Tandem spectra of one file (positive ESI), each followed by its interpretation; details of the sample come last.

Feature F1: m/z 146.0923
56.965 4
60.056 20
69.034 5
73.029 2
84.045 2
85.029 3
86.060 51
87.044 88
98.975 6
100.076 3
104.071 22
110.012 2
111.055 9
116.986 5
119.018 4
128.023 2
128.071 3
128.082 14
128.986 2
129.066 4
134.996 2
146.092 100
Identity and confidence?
Level 2: 4-guanidinobutanoic acid | C5H11N3O2 | [M+H]+ | N=C(N)NCCCC(=O)O. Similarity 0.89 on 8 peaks. RT = 0.3 min.
Assigned peaks: 69.034: C4H5O+ | 86.060: C4H8NO+ | 87.044: C4H7O2+ (*CCCC(=O)O) | 104.071: C4H10NO2+ | 111.055: C5H7N2O+ | 128.082: C5H10N3O+ | 129.066: C5H9N2O2+ | 146.092: C5H12N3O2+ precursor

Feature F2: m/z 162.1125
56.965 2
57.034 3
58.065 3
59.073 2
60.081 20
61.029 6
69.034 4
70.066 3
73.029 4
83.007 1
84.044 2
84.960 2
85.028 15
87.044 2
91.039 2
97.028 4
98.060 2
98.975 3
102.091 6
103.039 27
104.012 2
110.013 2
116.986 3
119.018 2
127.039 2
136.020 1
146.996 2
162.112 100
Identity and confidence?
Ion formula C7H16NO3+; adduct and structure open. Estimated probability 1.00. RT = 0.3 min.
Assigned peaks: 57.034: C3H5O+ | 58.065: C3H8N+ | 60.081: C3H10N+ | 61.029: C2H5O2+ | 69.034: C4H5O+ | 70.066: C4H8N+ | 73.029: C3H5O2+ | 84.044: C4H6NO+ | 85.028: C4H5O2+ | 87.044: C4H7O2+ | 91.039: C3H7O3+ | 98.060: C5H8NO+ | 102.091: C5H12NO+ | 103.039: C4H7O3+ | 162.112: C7H16NO3+ precursor

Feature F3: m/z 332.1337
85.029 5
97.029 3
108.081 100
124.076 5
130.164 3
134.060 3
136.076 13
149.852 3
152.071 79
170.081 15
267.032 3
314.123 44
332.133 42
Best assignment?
Ion formula C14H22NO8+; adduct and structure open. Estimated probability 1.00. RT = 0.4 min.
Assigned peaks: 85.029: C4H5O2+ | 108.081: C7H10N+ | 124.076: C7H10NO+ | 136.076: C8H10NO+ | 152.071: C8H10NO2+ | 170.081: C8H12NO3+ | 314.123: C14H20NO7+ | 332.133: C14H22NO8+ precursor

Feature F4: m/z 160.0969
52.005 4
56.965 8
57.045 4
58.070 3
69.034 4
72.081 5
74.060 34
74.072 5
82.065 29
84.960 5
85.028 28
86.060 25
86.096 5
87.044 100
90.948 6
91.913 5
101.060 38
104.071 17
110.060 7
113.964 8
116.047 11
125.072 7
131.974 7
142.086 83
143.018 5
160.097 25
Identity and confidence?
Likely formula C7H13NO3 ([M+H]+, ion C7H14NO3+). Estimated probability 0.80. RT = 0.4 min.
Assigned peaks: 69.034: C4H5O+ | 72.081: C4H10N+ | 74.060: C3H8NO+ | 82.065: C5H8N+ | 85.028: C4H5O2+ | 86.060: C4H8NO+ | 86.096: C5H12N+ | 87.044: C4H7O2+ | 101.060: C5H9O2+ | 104.071: C4H10NO2+ | 110.060: C6H8NO+ | 142.086: C7H12NO2+ | 160.097: C7H14NO3+ precursor

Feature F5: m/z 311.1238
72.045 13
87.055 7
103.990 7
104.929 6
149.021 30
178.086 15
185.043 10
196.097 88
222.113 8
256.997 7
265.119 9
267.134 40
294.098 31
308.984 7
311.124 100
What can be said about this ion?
Likely formula C14H18N2O6 ([M+H]+, ion C14H19N2O6+). Estimated probability 0.74. RT = 0.5 min.
Assigned peaks: 72.045: C3H6NO+ | 87.055: C3H7N2O+ | 178.086: C10H12NO2+ | 196.097: C10H14NO3+ | 222.113: C12H16NO3+ | 265.119: C13H17N2O4+ | 267.134: C13H19N2O4+ | 294.098: C14H16NO6+ | 311.124: C14H19N2O6+ precursor

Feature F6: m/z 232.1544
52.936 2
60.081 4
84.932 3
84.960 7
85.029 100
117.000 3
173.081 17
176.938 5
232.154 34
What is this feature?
[M+H]+ of CAR 4:0, C11H21NO4 (rule-based lipid annotation). RT = 0.6 min.
Assigned peaks: 60.081: C3H10N+ | 85.029: C4H5O2+ | 173.081: C8H13O4+ | 232.154: C11H22NO4+ precursor

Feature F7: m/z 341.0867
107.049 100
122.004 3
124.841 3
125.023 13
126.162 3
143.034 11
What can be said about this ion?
Ion formula C15H17O9+; adduct and structure open. Estimated probability 0.93. RT = 0.6 min.
Assigned peaks: 107.049: C7H7O+ | 125.023: C6H5O3+ | 143.034: C6H7O4+

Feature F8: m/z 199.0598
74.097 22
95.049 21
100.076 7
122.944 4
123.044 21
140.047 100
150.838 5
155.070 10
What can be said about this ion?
Level 2: Syringic acid | C9H10O5 | [M+H]+ | COc1cc(C(=O)O)cc(OC)c1O. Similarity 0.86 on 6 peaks. RT = 0.8 min.
Assigned peaks: 95.049: C6H7O+ | 123.044: C7H7O2+ | 140.047: C7H8O3+• | 155.070: C8H11O3+

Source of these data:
Sample origin: Mus musculus
MS platform: Q Exactive
Sample: time: day -1; method: C18 reverse phase, positive mode, Q Exactive; social defeat: SHC; treatment: heat-killed Mycobacterium vaccae immunization (vs vehicle); material: feces; latitude and longitude as deposited: 40.10 N, 107.25 W; strain: C57BL/6N; setting: chronic disruption of rhythms
Study: ONR Primary - Stool
